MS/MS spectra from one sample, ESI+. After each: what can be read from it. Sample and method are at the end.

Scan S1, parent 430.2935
76.040 -> 25.5 [C2H6NO2+], 158.081 -> 20.2 [C7H12NO3+ (*C(C)CCC(=O)NCC(=O)O)], 199.148 -> 10.6 [C15H19+], 209.132 -> 18.0 [C16H17+], 213.163 -> 13.2 [C16H21+], 227.142 -> 18.3 [C16H19O+], 319.240 -> 41.0 [C24H31+ loss of C2H9NO4], 337.251 -> 78.9 [C24H33O+ loss of C2H7NO3], 412.283 -> 100.0 [C26H38NO3+ loss of H2O], 413.286 -> 8.6
Assignment: [M+H-2H2O]+, C26H43NO6, CC(CCC(=O)NCC(=O)O)C1CCC2C3C(O)CC4CC(O)CCC4(C)C3CC(O)C12C, glycocholic acid [level 2]. (Lipids and lipid-like molecules > Steroids and steroid derivatives).

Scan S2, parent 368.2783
60.081 -> 16.5 [C3H10N+], 81.070 -> 4.7 [C6H9+], 85.028 -> 100.0 [C4H5O2+], 95.085 -> 5.6 [C7H11+], 109.101 -> 5.8 [C8H13+], 144.102 -> 4.6 [C7H14NO2+], 165.162 -> 4.5, 189.162 -> 3.8, 309.203 -> 3.0, 368.278 -> 48.5 [precursor]
Assignment: CAR 14:2, C21H37NO4, [M+H]+; acylcarnitine by its class-specific fragments.

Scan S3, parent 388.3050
60.081 -> 19.0 [C3H10N+], 83.049 -> 6.0 [C5H7O+], 85.029 -> 100.0 [C4H5O2+], 145.049 -> 16.5 [C6H9O4+], 175.015 -> 15.4, 176.018 -> 6.0, 276.070 -> 5.4, 331.129 -> 11.8, 332.132 -> 48.7, 388.305 -> 89.5 [precursor]
Assignment: CAR 14:0;O, C21H41NO5, [M+H]+; acylcarnitine by its class-specific fragments.

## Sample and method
Organism: Homo sapiens
MS platform: 6545 Q-TOF LC/MS
Study: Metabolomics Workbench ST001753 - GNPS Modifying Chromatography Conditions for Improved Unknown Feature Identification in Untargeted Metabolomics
Keywords: GNPS
